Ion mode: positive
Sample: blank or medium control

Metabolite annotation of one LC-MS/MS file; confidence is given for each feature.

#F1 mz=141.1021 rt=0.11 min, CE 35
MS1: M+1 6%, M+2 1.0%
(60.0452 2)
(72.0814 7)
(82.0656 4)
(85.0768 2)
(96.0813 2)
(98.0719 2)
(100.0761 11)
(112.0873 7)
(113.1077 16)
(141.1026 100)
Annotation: Ion formula C7H13N2O+; adduct and structure open. Estimated probability 0.99.
Peak formulas, by exact mass: 141.1026 C7H13N2O+ precursor; 113.1077 C6H13N2+ loss of CO; 100.0761 C5H10NO+ loss of C2H3N; 96.0813 C6H10N+ loss of CH3NO; 85.0768 C4H9N2+ loss of C3H4O; 82.0656 C5H8N+ loss of C2H5NO; 72.0814 C4H10N+ loss of C3H3NO; 60.0452 C2H6NO+ loss of C5H7N

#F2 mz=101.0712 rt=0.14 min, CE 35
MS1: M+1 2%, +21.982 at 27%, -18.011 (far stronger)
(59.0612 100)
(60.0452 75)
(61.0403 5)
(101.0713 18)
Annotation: Ion formula C4H9N2O+; adduct and structure open. Estimated probability 1.00.
Peak formulas, by exact mass: 101.0713 C4H9N2O+ precursor; 60.0452 C2H6NO+ loss of C2H3N; 59.0612 C2H7N2+ loss of C2H2O

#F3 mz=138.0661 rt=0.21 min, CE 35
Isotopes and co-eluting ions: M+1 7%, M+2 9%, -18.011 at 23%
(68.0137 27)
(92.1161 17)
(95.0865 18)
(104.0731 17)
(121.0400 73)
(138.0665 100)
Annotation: Ion formula C6H8N3O+; adduct and structure open. Estimated probability 0.90.
Structure candidates for C6H7N3O [M+H]+, most likely first: isoniazid, NNC(=O)c1ccncc1, p=32%; Nicotinic acid hydrazide, NNC(=O)c1cccnc1, p=5%; something else, p=63%
Peak formulas, by exact mass: 138.0665 C6H8N3O+ precursor; 121.0400 C6H5N2O+ loss of NH3; 68.0137 C3H2NO+ loss of C3H6N2

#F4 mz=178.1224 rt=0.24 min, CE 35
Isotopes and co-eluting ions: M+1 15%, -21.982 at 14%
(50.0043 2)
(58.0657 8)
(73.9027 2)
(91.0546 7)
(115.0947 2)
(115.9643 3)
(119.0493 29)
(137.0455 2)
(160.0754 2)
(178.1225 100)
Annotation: Ion formula C11H16NO+; adduct and structure open. Estimated probability 1.00.
Structure candidates for C11H16NO [M]+, most likely first: (3-formylphenyl)methyl-trimethylazanium, C[N+](C)(C)Cc1cccc(C=O)c1, p=17%; (2-formylphenyl)methyl-trimethylazanium, C[N+](C)(C)Cc1ccccc1C=O, p=17%; trimethyl(phenacyl)azanium, C[N+](C)(C)CC(=O)c1ccccc1, p=16%; (4-formylphenyl)methyl-trimethylazanium, C[N+](C)(C)Cc1ccc(C=O)cc1, p=4%; something else, p=46%
Peak formulas, by exact mass: 178.1225 C11H16NO+ precursor; 119.0493 C8H7O+ loss of C3H9N; 91.0546 C7H7+ loss of C4H9NO; 58.0657 C3H8N+ loss of C8H8O; 50.0043 C3N+ loss of C8H16O

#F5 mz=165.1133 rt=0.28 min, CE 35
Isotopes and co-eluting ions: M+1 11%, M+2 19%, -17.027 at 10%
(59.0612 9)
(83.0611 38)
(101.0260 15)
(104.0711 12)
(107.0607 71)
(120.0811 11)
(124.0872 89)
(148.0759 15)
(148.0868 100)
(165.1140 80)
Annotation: Ion formula C8H13N4+; adduct and structure open. Estimated probability 1.00.
Peak formulas, by exact mass: 165.1140 C8H13N4+ precursor; 148.0868 C8H10N3+ loss of NH3; 124.0872 C6H10N3+ loss of C2H3N; 107.0607 C6H7N2+ loss of C2H6N2; 83.0611 C4H7N2+ loss of C4H6N2; 59.0612 C2H7N2+ loss of C6H6N2

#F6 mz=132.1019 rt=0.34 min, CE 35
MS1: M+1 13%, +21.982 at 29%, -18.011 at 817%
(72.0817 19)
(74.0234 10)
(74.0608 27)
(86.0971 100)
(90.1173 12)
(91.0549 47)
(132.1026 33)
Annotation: Ion formula C6H14NO2+; adduct and structure open. Estimated probability 1.00.
Structure candidates for C6H13NO2 [M+H]+, most likely first: Leucine, CC(C)CC(N)C(=O)O, p=26%; Isoleucine, CCC(C)C(N)C(=O)O, p=5%; something else, p=69%
Peak formulas, by exact mass: 132.1026 C6H14NO2+ precursor; 86.0971 C5H12N+ loss of CH2O2; 74.0608 C3H8NO+ loss of C3H6O; 74.0234 C2H4NO2+ loss of C4H10; 72.0817 C4H10N+ loss of C2H4O2

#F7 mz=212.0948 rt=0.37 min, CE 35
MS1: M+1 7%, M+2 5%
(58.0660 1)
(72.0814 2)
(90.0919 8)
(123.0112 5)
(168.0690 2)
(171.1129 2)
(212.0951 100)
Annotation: Ion formula C7H18NO4S+; adduct and structure open. Estimated probability 1.00.
Structure candidates for C7H17NO4S [M+H]+, most likely first: C[N+](C)(CCO)CCCS(=O)(=O)[O-], p=30%; something else, p=70%
Peak formulas, by exact mass: 212.0951 C7H18NO4S+ precursor; 168.0690 C5H14NO3S+ loss of C2H4O; 123.0112 C3H7O3S+ loss of C4H11NO; 90.0919 C4H12NO+ loss of C3H6O3S; 72.0814 C4H10N+ loss of C3H8O4S; 58.0660 C3H8N+ loss of C4H10O4S

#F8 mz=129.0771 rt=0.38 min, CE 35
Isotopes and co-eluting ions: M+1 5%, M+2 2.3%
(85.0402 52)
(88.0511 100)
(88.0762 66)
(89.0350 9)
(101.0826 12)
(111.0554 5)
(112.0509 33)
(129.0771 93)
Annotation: Ion formula C4H9N4O+; adduct and structure open. Class: Carboxylic acids and derivatives. Estimated probability 0.96.
Peak formulas, by exact mass: 129.0771 C4H9N4O+ precursor; 112.0509 C4H6N3O+ loss of NH3; 85.0402 C3H5N2O+ loss of CH4N2

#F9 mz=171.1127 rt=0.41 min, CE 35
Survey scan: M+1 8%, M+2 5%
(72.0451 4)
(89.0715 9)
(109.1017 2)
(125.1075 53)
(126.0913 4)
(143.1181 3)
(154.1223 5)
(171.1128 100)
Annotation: Ion formula C8H15N2O2+; adduct and structure open. Estimated probability 0.99.
Structure candidates for C8H14N2O2 [M+H]+, most likely first: 2-methyl-5-propan-2-yl-2,5-dihydropyrazine-3,6-diol, CC1N=C(O)C(C(C)C)N=C1O, p=8%; 1,5-diazecane-2,6-dione, O=C1CCCCNC(=O)CCN1, p=5%; something else, p=87%
Peak formulas, by exact mass: 171.1128 C8H15N2O2+ precursor; 143.1181 C7H15N2O+ loss of CO; 126.0913 C7H12NO+ loss of CH3NO; 125.1075 C7H13N2+ loss of CH2O2; 89.0715 C3H9N2O+ loss of C5H6O; 72.0451 C3H6NO+ loss of C5H9NO

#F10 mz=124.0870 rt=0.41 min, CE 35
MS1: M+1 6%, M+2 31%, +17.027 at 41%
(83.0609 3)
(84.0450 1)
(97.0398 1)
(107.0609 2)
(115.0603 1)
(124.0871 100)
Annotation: Ion formula C6H10N3+; adduct and structure open. Estimated probability 1.00.
Peak formulas, by exact mass: 124.0871 C6H10N3+ precursor; 107.0609 C6H7N2+ loss of NH3; 83.0609 C4H7N2+ loss of C2H3N

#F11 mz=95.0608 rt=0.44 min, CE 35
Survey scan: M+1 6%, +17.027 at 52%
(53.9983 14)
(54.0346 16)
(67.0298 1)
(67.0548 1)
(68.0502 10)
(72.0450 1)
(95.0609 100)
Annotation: Ion formula C5H7N2+; adduct and structure open. Estimated probability 1.00.
Peak formulas, by exact mass: 95.0609 C5H7N2+ precursor; 68.0502 C4H6N+ loss of HCN; 67.0298 C3H3N2+ loss of C2H4; 54.0346 C3H4N+ loss of C2H3N

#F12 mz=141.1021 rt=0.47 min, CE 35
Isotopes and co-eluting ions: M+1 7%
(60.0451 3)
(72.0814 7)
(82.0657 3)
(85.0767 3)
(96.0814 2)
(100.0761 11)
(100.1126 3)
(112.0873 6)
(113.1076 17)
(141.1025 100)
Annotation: Ion formula C7H13N2O+; adduct and structure open. Estimated probability 0.99.
Peak formulas, by exact mass: 141.1025 C7H13N2O+ precursor; 113.1076 C6H13N2+ loss of CO; 100.0761 C5H10NO+ loss of C2H3N; 96.0814 C6H10N+ loss of CH3NO; 85.0767 C4H9N2+ loss of C3H4O; 82.0657 C5H8N+ loss of C2H5NO; 72.0814 C4H10N+ loss of C3H3NO; 60.0451 C2H6NO+ loss of C5H7N

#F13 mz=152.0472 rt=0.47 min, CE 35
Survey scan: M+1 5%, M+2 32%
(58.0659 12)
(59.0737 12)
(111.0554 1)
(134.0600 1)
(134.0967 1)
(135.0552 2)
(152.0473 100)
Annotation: Ion formula C6H11KNO+; adduct and structure open. Another ion of the same compound would help confirm this. Estimated probability 0.98.
Peak formulas, by exact mass: 152.0473 C6H11KNO+ precursor; 58.0659 C3H8N+ loss of C3H3KO

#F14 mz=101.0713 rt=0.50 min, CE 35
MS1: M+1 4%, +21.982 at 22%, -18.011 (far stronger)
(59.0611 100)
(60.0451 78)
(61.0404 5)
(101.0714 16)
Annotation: Ion formula C4H9N2O+; adduct and structure open. Estimated probability 1.00.
Peak formulas, by exact mass: 101.0714 C4H9N2O+ precursor; 60.0451 C2H6NO+ loss of C2H3N; 59.0611 C2H7N2+ loss of C2H2O

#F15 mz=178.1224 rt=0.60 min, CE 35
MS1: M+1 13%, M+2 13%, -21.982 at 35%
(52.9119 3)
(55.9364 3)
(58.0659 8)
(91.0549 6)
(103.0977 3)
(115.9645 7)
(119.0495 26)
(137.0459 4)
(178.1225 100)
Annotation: Ion formula C11H16NO+; adduct and structure open. Estimated probability 1.00.
Structure candidates for C11H16NO [M]+, most likely first: (3-formylphenyl)methyl-trimethylazanium, C[N+](C)(C)Cc1cccc(C=O)c1, p=17%; (2-formylphenyl)methyl-trimethylazanium, C[N+](C)(C)Cc1ccccc1C=O, p=17%; trimethyl(phenacyl)azanium, C[N+](C)(C)CC(=O)c1ccccc1, p=16%; (4-formylphenyl)methyl-trimethylazanium, C[N+](C)(C)Cc1ccc(C=O)cc1, p=4%; something else, p=46%
Peak formulas, by exact mass: 178.1225 C11H16NO+ precursor; 119.0495 C8H7O+ loss of C3H9N; 91.0549 C7H7+ loss of C4H9NO; 58.0659 C3H8N+ loss of C8H8O

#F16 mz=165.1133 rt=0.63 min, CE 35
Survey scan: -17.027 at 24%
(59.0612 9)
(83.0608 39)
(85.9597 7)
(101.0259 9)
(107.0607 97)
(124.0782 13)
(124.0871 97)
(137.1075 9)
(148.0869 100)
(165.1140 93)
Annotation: Ion formula C8H13N4+; adduct and structure open. Estimated probability 1.00.
Peak formulas, by exact mass: 165.1140 C8H13N4+ precursor; 148.0869 C8H10N3+ loss of NH3; 124.0871 C6H10N3+ loss of C2H3N; 107.0607 C6H7N2+ loss of C2H6N2; 83.0608 C4H7N2+ loss of C4H6N2; 59.0612 C2H7N2+ loss of C6H6N2

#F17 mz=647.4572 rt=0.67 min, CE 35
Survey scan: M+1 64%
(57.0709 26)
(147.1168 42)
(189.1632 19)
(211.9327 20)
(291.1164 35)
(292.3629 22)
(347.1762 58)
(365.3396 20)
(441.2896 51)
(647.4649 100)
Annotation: Likely formula C42H63O3P ([M+H]+, ion C42H64O3P+). Estimated probability 0.94.
Structure candidates for C42H63O3P [M+H]+, most likely first: Irgafos 168, CC(C)(C)c1ccc(OP(Oc2ccc(C(C)(C)C)cc2C(C)(C)C)Oc2ccc(C(C)(C)C)cc2C(C)(C)C)c(C(C)(C)C)c1, p=30%; tris(3,5-ditert-butylphenyl) phosphite, CC(C)(C)c1cc(OP(Oc2cc(C(C)(C)C)cc(C(C)(C)C)c2)Oc2cc(C(C)(C)C)cc(C(C)(C)C)c2)cc(C(C)(C)C)c1, p=5%; something else, p=65%
Peak formulas, by exact mass: 647.4649 C42H64O3P+ precursor; 347.1762 C20H28O3P+; 189.1632 C14H21+; 147.1168 C11H15+; 57.0709 C4H9+

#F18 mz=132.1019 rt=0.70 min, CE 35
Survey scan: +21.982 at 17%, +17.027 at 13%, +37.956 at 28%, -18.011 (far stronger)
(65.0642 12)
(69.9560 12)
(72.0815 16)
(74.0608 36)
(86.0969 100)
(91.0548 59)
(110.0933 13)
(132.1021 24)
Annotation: Ion formula C6H14NO2+; adduct and structure open. Estimated probability 1.00.
Structure candidates for C6H13NO2 [M+H]+, most likely first: Leucine, CC(C)CC(N)C(=O)O, p=26%; Isoleucine, CCC(C)C(N)C(=O)O, p=4%; something else, p=70%
Peak formulas, by exact mass: 132.1021 C6H14NO2+ precursor; 86.0969 C5H12N+ loss of CH2O2; 74.0608 C3H8NO+ loss of C3H6O; 72.0815 C4H10N+ loss of C2H4O2

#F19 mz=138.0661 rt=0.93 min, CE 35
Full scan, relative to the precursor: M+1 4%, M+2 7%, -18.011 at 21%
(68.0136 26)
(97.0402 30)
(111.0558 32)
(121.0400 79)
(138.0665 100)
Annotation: Ion formula C6H8N3O+; adduct and structure open. Estimated probability 0.98.
Peak formulas, by exact mass: 138.0665 C6H8N3O+ precursor; 121.0400 C6H5N2O+ loss of NH3; 111.0558 C5H7N2O+ loss of HCN; 97.0402 C4H5N2O+ loss of C2H3N; 68.0136 C3H2NO+ loss of C3H6N2

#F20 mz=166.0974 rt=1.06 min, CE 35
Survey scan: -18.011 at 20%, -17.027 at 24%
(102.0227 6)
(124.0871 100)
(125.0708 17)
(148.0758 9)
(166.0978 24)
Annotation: Likely formula C8H11N3O ([M+H]+, ion C8H12N3O+). Estimated probability 0.98.
Structure candidates for C8H11N3O [M+H]+, most likely first: N-(4,6-dimethylpyrimidin-2-yl)acetamide, CC(=O)Nc1nc(C)cc(C)n1, p=5%; N-(2,5-dimethylpyrimidin-4-yl)acetamide, CC(=O)Nc1nc(C)ncc1C (in silico), p=5%; something else, p=90%
Peak formulas, by exact mass: 166.0978 C8H12N3O+ precursor; 125.0708 C6H9N2O+ loss of C2H3N; 124.0871 C6H10N3+ loss of C2H2O

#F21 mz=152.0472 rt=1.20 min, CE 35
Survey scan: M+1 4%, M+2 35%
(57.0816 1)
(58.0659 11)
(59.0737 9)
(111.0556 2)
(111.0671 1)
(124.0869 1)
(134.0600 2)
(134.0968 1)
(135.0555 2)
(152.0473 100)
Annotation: Ion formula C6H11KNO+; adduct and structure open. Another ion of the same compound would help confirm this. Estimated probability 0.96.
Peak formulas, by exact mass: 152.0473 C6H11KNO+ precursor; 58.0659 C3H8N+ loss of C3H3KO

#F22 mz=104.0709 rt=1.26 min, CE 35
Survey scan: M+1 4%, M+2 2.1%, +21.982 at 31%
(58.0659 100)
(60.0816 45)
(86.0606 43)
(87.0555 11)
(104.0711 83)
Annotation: Ion formula C4H10NO2+; adduct and structure open. Estimated probability 0.99.
Peak formulas, by exact mass: 104.0711 C4H10NO2+ precursor; 86.0606 C4H8NO+ loss of H2O; 60.0816 C3H10N+ loss of CO2; 58.0659 C3H8N+ loss of CH2O2

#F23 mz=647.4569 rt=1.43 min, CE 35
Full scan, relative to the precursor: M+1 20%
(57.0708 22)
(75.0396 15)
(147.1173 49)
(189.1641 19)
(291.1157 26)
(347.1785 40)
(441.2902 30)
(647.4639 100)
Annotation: Likely formula C42H63O3P ([M+H]+, ion C42H64O3P+). Estimated probability 0.97.
Structure candidates for C42H63O3P [M+H]+, most likely first: Irgafos 168, CC(C)(C)c1ccc(OP(Oc2ccc(C(C)(C)C)cc2C(C)(C)C)Oc2ccc(C(C)(C)C)cc2C(C)(C)C)c(C(C)(C)C)c1, p=30%; tris(3,5-ditert-butylphenyl) phosphite, CC(C)(C)c1cc(OP(Oc2cc(C(C)(C)C)cc(C(C)(C)C)c2)Oc2cc(C(C)(C)C)cc(C(C)(C)C)c2)cc(C(C)(C)C)c1, p=5%; something else, p=65%
Peak formulas, by exact mass: 647.4639 C42H64O3P+ precursor; 189.1641 C14H21+; 147.1173 C11H15+; 57.0708 C4H9+

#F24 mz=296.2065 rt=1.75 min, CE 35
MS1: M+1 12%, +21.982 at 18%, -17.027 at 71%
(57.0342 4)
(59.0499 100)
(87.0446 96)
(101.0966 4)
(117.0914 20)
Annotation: Likely formula C13H26O6 ([M+NH4]+, ion C13H30NO6+). Estimated probability 0.97.
Structure candidates for C13H26O6 [M+NH4]+, most likely first: CC(O)COC(C)COC(C)COC(C)COC=O (in silico), p=12%; something else, p=88%
Peak formulas, by exact mass: 117.0914 C6H13O2+ loss of C7H17NO4; 101.0966 C6H13O+ loss of C7H17NO5; 87.0446 C4H7O2+; 59.0499 C3H7O+; 57.0342 C3H5O+

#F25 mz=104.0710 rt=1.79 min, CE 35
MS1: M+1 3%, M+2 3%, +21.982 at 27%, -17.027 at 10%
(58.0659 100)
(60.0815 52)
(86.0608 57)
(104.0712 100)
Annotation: Ion formula C4H10NO2+; adduct and structure open. Estimated probability 0.99.
Structure candidates for C4H9NO2 [M+H]+, most likely first: azetidin-1-ylmethanediol, OC(O)N1CCC1, p=9%; 3-amino-1-hydroxybutan-2-one, CC(N)C(=O)CO, p=6%; something else, p=85%
Peak formulas, by exact mass: 104.0712 C4H10NO2+ precursor; 86.0608 C4H8NO+ loss of H2O; 60.0815 C3H10N+ loss of CO2; 58.0659 C3H8N+ loss of CH2O2

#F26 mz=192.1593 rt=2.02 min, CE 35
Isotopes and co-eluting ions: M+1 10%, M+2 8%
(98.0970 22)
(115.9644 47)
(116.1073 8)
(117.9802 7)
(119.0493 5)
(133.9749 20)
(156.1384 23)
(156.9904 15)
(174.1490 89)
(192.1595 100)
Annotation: Likely formula C9H21NO3 ([M+H]+, ion C9H22NO3+). Estimated probability 0.99.
Structure candidates for C9H21NO3 [M+H]+, most likely first: Triisopropanolamine, CC(O)CN(CC(C)O)CC(C)O, p=43%; something else, p=57%
Peak formulas, by exact mass: 192.1595 C9H22NO3+ precursor; 174.1490 C9H20NO2+ loss of H2O; 156.1384 C9H18NO+ loss of 2 H2O; 116.1073 C6H14NO+ loss of C3H8O2; 98.0970 C6H12N+ loss of C3H10O3

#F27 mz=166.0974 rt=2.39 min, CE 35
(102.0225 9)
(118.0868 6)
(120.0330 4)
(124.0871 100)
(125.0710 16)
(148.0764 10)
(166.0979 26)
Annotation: Likely formula C8H11N3O ([M+H]+, ion C8H12N3O+). Estimated probability 0.96.
Structure candidates for C8H11N3O [M+H]+, most likely first: N-(2,5-dimethylpyrimidin-4-yl)acetamide, CC(=O)Nc1nc(C)ncc1C (in silico), p=8%; N-(2,6-dimethylpyrimidin-4-yl)acetamide, CC(=O)Nc1cc(C)nc(C)n1 (in silico), p=6%; N-(4,6-dimethylpyrimidin-2-yl)acetamide, CC(=O)Nc1nc(C)cc(C)n1, p=6%; something else, p=80%
Peak formulas, by exact mass: 166.0979 C8H12N3O+ precursor; 125.0710 C6H9N2O+ loss of C2H3N; 124.0871 C6H10N3+ loss of C2H2O

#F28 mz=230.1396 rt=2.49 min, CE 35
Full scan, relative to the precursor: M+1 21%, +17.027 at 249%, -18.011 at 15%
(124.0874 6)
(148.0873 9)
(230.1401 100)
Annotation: Ion formula C12H16N5+; adduct and structure open. Estimated probability 0.91.
Peak formulas, by exact mass: 230.1401 C12H16N5+ precursor; 148.0873 C8H10N3+ loss of C4H6N2; 124.0874 C6H10N3+ loss of C6H6N2

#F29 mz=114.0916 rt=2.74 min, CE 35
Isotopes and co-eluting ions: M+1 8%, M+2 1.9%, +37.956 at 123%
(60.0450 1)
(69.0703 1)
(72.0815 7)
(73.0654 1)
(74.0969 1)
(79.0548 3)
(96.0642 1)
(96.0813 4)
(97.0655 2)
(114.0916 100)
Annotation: Ion formula C6H12NO+; adduct and structure open. Estimated probability 1.00.
Structure candidates for C6H11NO [M+H]+, most likely first: Caprolactam, OC1=NCCCCC1, p=30%; 3-iminohexan-2-one, CCCC(=N)C(C)=O, p=5%; 4-iminohexan-2-one, CCC(=N)CC(C)=O, p=4%; 5-iminohexan-2-one, CC(=N)CCC(C)=O, p=4%; 3-imino-4-methylpentan-2-one, CC(=O)C(=N)C(C)C, p=3%; something else, p=54%
Peak formulas, by exact mass: 114.0916 C6H12NO+ precursor; 97.0655 C6H9O+ loss of NH3; 96.0813 C6H10N+ loss of H2O; 79.0548 C6H7+ loss of H2O + NH3; 73.0654 C4H9O+ loss of C2H3N; 72.0815 C4H10N+ loss of C2H2O; 69.0703 C5H9+ loss of CH3NO; 60.0450 C2H6NO+ loss of C4H6

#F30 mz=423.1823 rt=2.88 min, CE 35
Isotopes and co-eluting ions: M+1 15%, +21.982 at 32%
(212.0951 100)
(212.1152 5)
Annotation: Ion formula C14H35N2O8S2+; adduct and structure open. Another ion of the same compound would help confirm this. Estimated probability 0.94.
Peak formulas, by exact mass: 212.1152 C7H18NO6+
